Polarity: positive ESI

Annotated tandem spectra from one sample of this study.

dict(id=1, rt_s=237, charge="1+", precursor_mz=263.1385, mz=[84.0808,85.0648,119.0491,127.0865,136.0755,246.1127], rel=[495,81,999,45,196,33], ann=["C5H10N+","C5H9O+","C8H7O+","C6H11N2O+","C8H10NO+",""])
-> The ion is best explained as C14H19N2O3+.

dict(id=2, rt_s=241, charge="1+", precursor_mz=248.1278, mz=[84.9597,110.0601,120.0807,124.0876,131.0492,144.0807,160.1120,171.1391,184.1122,202.1223,203.1426,206.1177,231.1379,248.1280], rel=[51,83,170,142,61,92,882,47,73,805,350,591,192,999], ann=["","C6H8NO+","C8H10N+","","C9H7O+","C10H10N+","C11H14N+ loss of C3H4O3","","C13H14N+ loss of CH2O2 + H2O","C13H16NO+ loss of CH2O2","","C12H16NO2+ loss of C2H2O","","precursor"])
-> Ion C14H18NO3+, likely [M+H]+ of C14H17NO3; structure open. Class: Carboxylic acids and derivatives.
Ranked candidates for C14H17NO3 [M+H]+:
- 2-(4-oxopent-2-en-2-ylamino)-3-phenylpropanoic acid, CC(=O)C=C(C)NC(Cc1ccccc1)C(=O)O: 44%
- none of these: 56%

dict(id=3, rt_s=241, charge="1+", precursor_mz=176.1069, mz=[84.9598,85.0282,106.9916,118.0651,118.0859,125.0026,128.9509,131.0855,132.0362,146.9612,153.0135,158.0964,159.0802,176.1066], rel=[93,110,85,136,81,350,250,283,103,169,94,999,90,502], ann=["","","","C8H8N+ loss of C3H6O","","","","C10H11+ loss of CH3NO","","","","C11H12N+ loss of H2O","C11H11O+ loss of NH3","precursor"])
-> Ion formula C11H14NO+; adduct and structure open.

dict(id=4, rt_s=242, charge="1+", precursor_mz=312.2159, mz=[60.0812,84.9598,85.0285,109.1011,133.1005,192.9100,210.9221,220.9054,238.9151,248.8995,253.1417,266.9118,288.9279,312.2155], rel=[57,145,999,108,42,113,42,47,49,297,47,229,208,433], ann=["C3H10N+","","C4H5O2+","C8H13+","C10H13+","","","","","","","","","precursor"])
-> [M+H]+ of CAR 10:2, C17H29NO4 (rule-based lipid annotation). The chain is known only by its carbons and double bonds.

dict(id=5, rt_s=244, charge="1+", precursor_mz=241.1436, mz=[69.0702,93.0700,121.0649,121.1011,123.0810,125.0598,145.1013,163.1118,167.0706,177.1273,194.9427,195.1382,205.1223,223.1324], rel=[94,118,263,142,91,999,253,551,619,311,102,344,394,752], ann=["C5H9+","C7H9+","C8H9O+","C9H13+","C8H11O+","C7H9O2+","C11H13+ loss of C2H8O4","C11H15O+ loss of C2H6O3","C9H11O3+ loss of C4H10O","C12H17O+ loss of CH2O2 + H2O","","C12H19O2+ loss of CH2O2","C13H17O2+ loss of 2 H2O","C13H19O3+ loss of H2O"])
-> Ion C13H21O4+, likely [M+H]+ of C13H20O4; structure open.

dict(id=6, rt_s=245, charge="1+", precursor_mz=325.0960, mz=[64.9778,92.0493,108.0444,110.0598,142.0609,156.0113,157.0154,170.0924,193.1378,231.0878,292.7403,297.0647,325.0959], rel=[25,177,331,25,377,999,27,315,25,46,22,227,789], ann=["","C6H6N+","C6H6NO+","","C5H8N3O2+","C6H6NO2S+","","C7H12N3O2+","","C11H11N4O2+ loss of C2H6O2S","","C11H13N4O4S+ loss of C2H4","precursor"])
-> Ion C13H17N4O4S+, likely [M+H]+ of C13H16N4O4S; structure open. Class: Benzene and substituted derivatives.
Ranked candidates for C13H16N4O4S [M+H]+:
- CCOc1nc(NS(=O)(=O)c2ccc(N)cc2)cc(OC)n1 (in silico): 9%
- CCOc1cc(NS(=O)(=O)c2ccc(N)cc2)nc(OC)n1 (in silico): 5%
- CCOc1cc(OC)nc(NS(=O)(=O)c2ccc(N)cc2)n1 (in silico): 3%
- none of these: 83%

dict(id=7, rt_s=247, charge="1+", precursor_mz=248.1676, mz=[61.0111,69.0701,81.0700,83.0857,93.0700,95.0854,97.0647,107.0854,109.1011,111.1171,135.1167,153.1273,171.1376,231.1412], rel=[269,268,109,84,118,118,180,149,75,86,682,839,182,999], ann=["C2H5S+","C5H9+","C6H9+","C6H11+","C7H9+","C7H11+","C6H9O+","C8H11+","C8H13+","C8H15+","C10H15+","C10H17O+ loss of C2H9NOS","C10H19O2+ loss of C2H7NS","C12H23O2S+ loss of NH3"])
-> Ion formula C12H26NO2S+; adduct and structure open.

dict(id=8, rt_s=249, charge="1+", precursor_mz=385.1441, mz=[102.0912,124.0870,198.1024,199.1086,200.1183,201.1210,204.0435,214.0974,232.9286,250.9384,262.0634,319.1684,366.2214,385.1443], rel=[39,77,999,66,719,56,410,685,257,172,169,61,39,765], ann=["","C6H10N3+","","","C12H14N3+","","","C12H12N3O+","","","","","","precursor"])
-> Ion C18H21N6O2S+, likely [M+H]+ of C18H20N6O2S; structure open. Class: Benzene and substituted derivatives.
Ranked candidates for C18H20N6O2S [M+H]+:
- Cc1cc(C)nc(Nc2ccc(S(=O)(=O)Nc3nc(C)cc(C)n3)cc2)n1 (in silico): 23%
- none of these: 77%

dict(id=9, rt_s=255, charge="1+", precursor_mz=300.2159, mz=[57.0703,71.0857,100.0757,128.0706,142.0862,188.0917,204.9331,217.1166,226.1216,254.2114,300.2163], rel=[51,51,91,999,297,462,47,50,36,139,428], ann=["C4H9+","C5H11+","C5H10NO+","C6H10NO2+","C7H12NO2+","C8H14NO4+","","","","C15H28NO2+ loss of CH2O2","precursor"])
-> Ion C16H30NO4+, likely [M+H]+ of C16H29NO4; structure open. Class: Carboxylic acids and derivatives.
Ranked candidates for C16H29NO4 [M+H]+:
- 4-(2-ethylhexoxy)-4-oxo-2-pyrrolidin-1-ylbutanoic acid, CCCCC(CC)COC(=O)CC(C(=O)O)N1CCCC1: 22%
- CCCCC(CC)COC(=O)CCN1CCCC1C(=O)O (in silico): 8%
- none of these: 70%

dict(id=10, rt_s=256, charge="1+", precursor_mz=377.2684, mz=[105.0699,133.1011,147.1169,159.1170,161.1325,173.1321,199.1486,281.2263,299.2361,323.2353,341.2471,342.2516,359.2584,377.2692], rel=[193,173,133,446,156,135,125,142,129,235,999,187,562,120], ann=["C8H9+","C10H13+","C11H15+","C12H15+","C12H17+","C13H17+","C15H19+","C21H29+ loss of C2H8O4","","","C23H33O2+ loss of 2 H2O","","C23H35O3+ loss of H2O","precursor"])
-> Level 3: related to the [M+H]+ ion of Digitoxigenin, CC12CCC(O)CC1CCC1C2CCC2(C)C(C3=CC(=O)OC3)CCC12O, with +H2 (+2.0157 Da). Ion C23H37O4+, neutral C23H36O4. The formula is firmer than the structure.

dict(id=11, rt_s=260, charge="1+", precursor_mz=244.1905, mz=[81.0699,83.0855,95.0855,97.1013,107.0855,121.1012,163.1480,173.1324,180.1747,181.1589,198.1849,208.1697,226.1802,227.1838], rel=[85,73,66,59,54,67,165,43,280,51,52,45,999,81], ann=["C6H9+","C6H11+","C7H11+","C7H13+","C8H11+","C9H13+","C12H19+ loss of CH7NO3","C13H17+ loss of H9NO3","C12H22N+ loss of CH2O2 + H2O","C12H21O+ loss of CH5NO2","C12H24NO+ loss of CH2O2","C13H22NO+ loss of 2 H2O","C13H24NO2+ loss of H2O",""])
-> Ion C13H26NO3+, likely [M+H]+ of C13H25NO3; structure open. Class: Fatty Acyls.
Ranked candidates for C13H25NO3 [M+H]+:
- 13-amino-13-oxotridecanoic acid, NC(=O)CCCCCCCCCCCC(=O)O (in silico): 21%
- none of these: 79%

dict(id=12, rt_s=263, charge="1+", precursor_mz=255.1590, mz=[84.9597,135.0803,158.9278,159.1166,176.9383,177.1274,181.0858,191.1429,204.9335,219.1383,222.9439,232.9280,237.1486,250.9384], rel=[218,334,88,161,168,149,999,207,186,101,120,441,487,308], ann=["","C9H11O+","","C12H15+ loss of C2H8O4","","C12H17O+ loss of C2H6O3","C10H13O3+ loss of C4H10O","C13H19O+ loss of CH2O2 + H2O","","C14H19O2+ loss of 2 H2O","","","C14H21O3+ loss of H2O",""])
-> Ion C14H23O4+, likely [M+H]+ of C14H22O4; structure open.

dict(id=13, rt_s=264, charge="1+", precursor_mz=262.2373, mz=[56.0501,57.0704,58.0656,74.0602,84.9599,86.0598,88.0758,90.9766,118.0865,122.0810,214.2168,215.2210,244.2270,262.2375], rel=[41,15,49,84,14,14,60,168,35,60,422,38,15,999], ann=["C3H6N+","","C3H8N+","C3H8NO+","","","C4H10NO+","","C5H12NO2+","C4H12NO3+","C13H28NO+ loss of CH4O2","","","precursor"])
-> Ion formula C14H32NO3+; adduct and structure open. Class: Organonitrogen compounds.
Ranked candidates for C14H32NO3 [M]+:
- CCCCCCCCCC[N+](O)(CCO)CCO (in silico): 15%
- none of these: 85%

dict(id=14, rt_s=265, charge="1+", precursor_mz=522.3898, mz=[72.0810,98.0602,115.0867,197.1285,319.2422,337.2522,425.3533,443.3614,451.3319,452.3354,469.3432,486.3681,504.3800,522.3902], rel=[116,148,524,363,185,362,709,168,999,120,172,133,190,367], ann=["","","C5H11N2O+","C10H17N2O2+","","","C28H45N2O+ loss of CH7NO4","C28H47N2O2+ loss of CH5NO3","C29H43N2O2+ loss of H9NO3","","C29H45N2O3+ loss of 2 H2O + NH3","C29H48N3O3+ loss of 2 H2O","C29H50N3O4+ loss of H2O","precursor"])
-> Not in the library, but it fragments like Citrulline-CA (CC(CCC(=O)NC(CCCNC(N)=O)C(=O)O)C1CCC2C3C(O)CC4CC(O)CCC4(C)C3CC(O)C12C) offset by -43.9898 = -CO2. Ion C29H52N3O5+, neutral C29H51N3O5. Most simply a carboxyl group missing, position undetermined. The link is tentative.

dict(id=15, rt_s=266, charge="1+", precursor_mz=237.1849, mz=[79.0543,81.0700,93.0699,95.0856,107.0855,109.1010,121.1012,135.0804,149.0961,153.0910,177.1637,181.0986,219.1739,237.1850], rel=[167,200,973,196,999,119,338,745,344,483,843,198,348,569], ann=["C6H7+","C6H9+","C7H9+","C7H11+","C8H11+","C8H13+","C9H13+","C9H11O+","C10H13O+ loss of C5H12O","C9H13O2+ loss of C6H12","C13H21+ loss of C2H4O2","","C15H23O+ loss of H2O","precursor"])
-> Ion formula C15H25O2+; adduct and structure open.

dict(id=16, rt_s=266, charge="1+", precursor_mz=452.3374, mz=[62.0605,144.1020,145.1015,199.1481,209.1323,213.1642,227.1437,227.1788,319.2411,337.2524,398.3055,399.3089,416.3163,434.3275], rel=[523,214,51,71,89,108,98,76,157,333,999,144,192,51], ann=["C2H8NO+","C7H14NO2+","C11H13+","C15H19+","C16H17+","C16H21+","C16H19O+","C17H23+","C24H31+","C24H33O+","C26H40NO2+ loss of 3 H2O","","C26H42NO3+ loss of 2 H2O","C26H44NO4+ loss of H2O"])
-> Ion C26H46NO5+, likely [M+H]+ of C26H45NO5; structure open. Class: Steroids and steroid derivatives.

dict(id=17, rt_s=269, charge="1+", precursor_mz=462.1971, mz=[209.1173,210.1207,251.1277,252.1311,269.1381], rel=[999,59,647,41,198], ann=["C12H17O3+","","C14H19O4+","","C14H21O5+"])
-> Ion C20H32NO11+, likely [M+NH4]+ of C20H28O11; structure open.

dict(id=18, rt_s=271, charge="1+", precursor_mz=333.2058, mz=[97.0648,121.0648,123.0804,135.0030,145.1013,147.1169,149.0594,175.1122,227.1438,251.1800,269.1890,297.1846,315.1962,333.2052], rel=[101,886,253,391,70,180,352,80,96,74,390,341,242,999], ann=["C6H9O+","C8H9O+","C8H11O+","","C11H13+","C11H15+","C9H9O2+","C12H15O+","C16H19O+","C19H23+ loss of CH6O4","C19H25O+ loss of CH2O2 + H2O","C20H25O2+ loss of 2 H2O","C20H27O3+ loss of H2O","precursor"])
-> Ion C20H29O4+, likely [M+H]+ of C20H28O4; structure open. Class: Steroids and steroid derivatives.
Ranked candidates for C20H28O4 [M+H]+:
- 11b-Hydroxyprogesterone, CC12CCC(=O)C=C1CCC1C2C(O)CC2(C)C(C(=O)O)CCC12: 41%
- CC12CCC(=O)C=C1C(O)CC1C2CCC2(C)C(C(=O)O)CCC12: 8%
- CC12CCC(=O)C=C1CCC1C2C(C(=O)O)CC2(C)C(O)CCC12: 7%
- CC12CCC(=O)C=C1CCC1C3CCC(C(=O)CO)C3CC(O)C12: 6%
- none of these: 38%

dict(id=19, rt_s=272, charge="1+", precursor_mz=315.1352, mz=[60.0811,81.0700,85.0286,95.0859,105.0334,119.0857,149.0600,153.1273,232.9280,250.9387,255.1578,265.1958,269.1275,315.1329], rel=[44,36,820,35,122,45,999,57,84,138,57,39,84,599], ann=["C3H10N+","","C4H5O2+","","C7H5O+","C9H11+","C9H9O2+","","","","","","C16H17N2O2+ loss of CH2O2","precursor"])
-> Ion formula C17H19N2O4+; adduct and structure open.

dict(id=20, rt_s=274, charge="1+", precursor_mz=274.1832, mz=[67.0545,81.0700,93.0700,95.0855,105.0699,119.0855,121.1012,133.1012,135.1168,137.1325,161.1326,179.1431,232.9280,257.1568], rel=[93,313,57,334,88,125,64,91,151,999,540,362,99,140], ann=["C5H7+","C6H9+","C7H9+","C7H11+","C8H9+","C9H11+","C9H13+","C10H13+","C10H15+","C10H17+","C12H17+","C12H19O+ loss of C2H9NOS","","C14H25O2S+ loss of NH3"])
-> Ion formula C14H28NO2S+; adduct and structure open.

dict(id=21, rt_s=278, charge="1+", precursor_mz=389.2689, mz=[199.1484,209.1324,235.1488,243.1735,245.1537,253.1576,271.1689,311.2002,317.2255,335.2363,353.2481,354.2527,371.2575,389.2678], rel=[77,87,92,84,101,107,201,93,256,605,999,90,443,97], ann=["C15H19+","C16H17+","","C17H23O+","C16H21O2+","","C18H23O2+","C21H27O2+ loss of C3H10O2","C24H29+ loss of H8O4","C24H31O+ loss of 3 H2O","C24H33O2+ loss of 2 H2O","","C24H35O3+ loss of H2O","precursor"])
-> Ion formula C24H37O4+; adduct and structure open. Class: Steroids and steroid derivatives.

dict(id=22, rt_s=278, charge="1+", precursor_mz=228.1957, mz=[67.0545,69.0701,81.0699,83.0856,93.0701,95.0855,97.1011,109.1012,119.0854,133.1011,163.9403,175.1480,181.9510,193.1587], rel=[366,523,460,622,197,999,353,719,254,270,215,737,211,254], ann=["C5H7+","C5H9+","C6H9+","C6H11+","C7H9+","C7H11+","C7H13+","C8H13+","C9H11+","C10H13+ loss of C3H13NO2","","C13H19+ loss of 2 H2O + NH3","","C13H21O+ loss of H2O + NH3"])
-> Ion formula C13H26NO2+; adduct and structure open.

dict(id=23, rt_s=282, charge="1+", precursor_mz=316.2477, mz=[60.0812,85.0285,86.0319,144.1021,155.1429,257.1743,316.2480], rel=[120,999,20,29,44,96,412], ann=["C3H10N+","C4H5O2+","","C7H14NO2+","C10H19O+","C14H25O4+ loss of C3H9N","precursor"])
-> CAR 10:0, C17H33NO4, [M+H]+ (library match). The spectrum gives chain length, not branching or attachment site. (acylcarnitine)

dict(id=24, rt_s=284, charge="1+", precursor_mz=382.2589, mz=[60.0812,67.0546,80.9478,81.0701,85.0285,91.0544,93.0700,95.0856,119.0859,135.1170,161.1327,179.1427,232.1177,382.2588], rel=[255,60,52,136,603,68,67,73,61,135,178,45,945,999], ann=["C3H10N+","C5H7+","","C6H9+","C4H5O2+","C7H7+","C7H9+","C7H11+","C9H11+","C10H15+","C12H17+","C12H19O+","C10H18NO5+","precursor"])
-> Level 3: CAR 14:3;O | C21H35NO5 | [M+H]+.

dict(id=25, rt_s=295, charge="1+", precursor_mz=113.0595, mz=[69.0338,70.0653,72.9374,89.0019,90.0009,90.0196,90.9477,91.0012,95.0603,96.0443,96.0808,98.0072,99.0061,113.0597], rel=[712,32,100,91,28,20,51,24,71,28,101,60,24,999], ann=["C4H5O+ loss of C2H4O","","","","","","","","","","","","","precursor"])
-> Ion formula C6H9O2+; adduct and structure open.
Ranked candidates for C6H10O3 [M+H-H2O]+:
- (Hydroxyethyl)methacrylate, C=C(C)C(=O)OCCO: 41%
- none of these: 59%

dict(id=26, rt_s=297, charge="1+", precursor_mz=365.2774, mz=[54.0176,79.9546,126.0526,214.0912,224.9388,239.0573,240.2325,262.2144,307.2711,365.2780], rel=[22,23,536,24,45,25,236,468,499,999], ann=["","","C4H9NNaO2+","","","","C15H30NO+","C15H29NNaO+","C17H36N2NaO+ loss of C2H2O2","precursor"])
-> Lauramidopropyl betaine, CCCCCCCCCCCC(=O)NCCC[N+](C)(C)CC(=O)[O-] or a close isomer (C19H38N2O3, [M+Na]+). Class: Carboxylic acids and derivatives.
Ranked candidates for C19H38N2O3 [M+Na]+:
- Lauramidopropyl betaine, CCCCCCCCCCCC(=O)NCCC[N+](C)(C)CC(=O)[O-]: 94%
- none of these: 6%

dict(id=27, rt_s=297, charge="1+", precursor_mz=558.4217, mz=[57.0341,59.0496,86.0967,104.1070,117.0910,146.9819,175.1331,184.0738,233.1750,375.2504,447.3494,499.2433], rel=[66,999,57,212,377,21,173,131,33,24,23,51], ann=["C3H5O+","C3H7O+","","","C6H13O2+","","C9H19O3+","C9H12O4+•","","","",""])
-> Ion formula C27H60NO10+; adduct and structure open. Class: Organooxygen compounds.

dict(id=28, rt_s=298, charge="1+", precursor_mz=834.6093, mz=[70.0654,86.0965,184.0736,213.1630,245.1534,319.2414,337.2521,355.2634,356.2672,373.2738,374.2761,391.2849,426.3218], rel=[32,38,39,38,39,50,42,999,112,607,51,36,116], ann=["","","","","","C24H31+","C24H33O+","C24H35O2+","","C24H37O3+","","","C24H44NO5+"])
-> Ion formula C48H84NO10+; adduct and structure open.

dict(id=29, rt_s=300, charge="1+", precursor_mz=242.1747, mz=[69.0702,76.0395,81.0701,83.0856,93.0698,97.1012,107.0855,109.1012,111.0806,121.0647,121.1013,149.1324,167.1432,242.1751], rel=[332,999,128,583,292,127,239,101,163,104,124,639,278,402], ann=["C5H9+","C2H6NO2+","C6H9+","C6H11+","C7H9+","C7H13+","C8H11+","C8H13+","C7H11O+","C8H9O+","C9H13+","C11H17+ loss of C2H7NO3","C11H19O+ loss of C2H5NO2","precursor"])
-> Ion formula C13H24NO3+; adduct and structure open. Class: Carboxylic acids and derivatives.

dict(id=30, rt_s=300, charge="1+", precursor_mz=267.1222, mz=[57.0339,61.0289,69.0338,83.0492,85.0284,91.0389,93.0699,105.0697,111.0440,121.0648,122.0681,129.0544,147.0650,174.1279], rel=[114,146,580,119,118,82,333,83,101,999,40,94,133,160], ann=["C3H5O+","C2H5O2+","C4H5O+","C5H7O+","C4H5O2+","C3H7O3+","C7H9+","C8H9+","C6H7O2+","C8H9O+","","C6H9O3+","C6H11O4+",""])
-> Ion formula C14H19O5+; adduct and structure open.
Ranked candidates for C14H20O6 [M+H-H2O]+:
- Cc1ccc(C2OC(CO)C(O)C(C(O)CO)O2)cc1: 6%
- Cc1ccc(C2OCC(O)C(C(O)C(O)CO)O2)cc1: 6%
- none of these: 88%

dict(id=31, rt_s=302, charge="1+", precursor_mz=292.1536, mz=[101.0231,122.0963,161.0837,176.1068,192.1381,204.1020,246.1485,274.1432,275.1471,292.1538], rel=[43,31,73,89,377,268,378,999,72,344], ann=["C4H5O3+","","","C11H14NO+","C12H18NO+","C12H14NO2+ loss of C4H8O2","C15H20NO2+ loss of CH2O2","C16H20NO3+ loss of H2O","","precursor"])
-> Ion C16H22NO4+, likely [M+H]+ of C16H21NO4; structure open.

dict(id=32, rt_s=302, charge="1+", precursor_mz=237.1483, mz=[90.9764,93.0696,107.0852,109.1009,135.0803,172.9780,181.0857,191.1429,193.1587,195.1378,196.1412,213.9227,219.1367,237.1484], rel=[31,24,31,29,125,33,71,92,62,648,28,28,27,999], ann=["","","C8H11+","C8H13+","C9H11O+","","C10H13O3+ loss of C4H8","C13H19O+ loss of CH2O2","C13H21O+ loss of CO2","C12H19O2+ loss of C2H2O","","","","precursor"])
-> Ion formula C14H21O3+; adduct and structure open.

dict(id=33, rt_s=306, charge="1+", precursor_mz=285.1324, mz=[57.0339,61.0287,69.0338,83.0492,85.0285,87.0441,93.0698,99.0440,103.0389,111.0440,121.0647,129.0546,147.0652,165.0757], rel=[78,58,999,316,259,106,198,70,94,297,518,416,191,104], ann=["C3H5O+","C2H5O2+","C4H5O+","C5H7O+","C4H5O2+","C4H7O2+","C7H9+","C5H7O2+","C4H7O3+","C6H7O2+","C8H9O+","C6H9O3+","C6H11O4+","C6H13O5+"])
-> Ion C14H21O6+, likely [M+H]+ of C14H20O6; structure open.
Ranked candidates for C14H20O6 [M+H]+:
- Cc1ccc(C2OCC(O)C(C(O)C(O)CO)O2)cc1: 11%
- Cc1ccc(C2OC(CO)C(O)C(C(O)CO)O2)cc1: 9%
- OCC(O)C1OCc2ccccc2COC1C(O)CO: 6%
- none of these: 74%
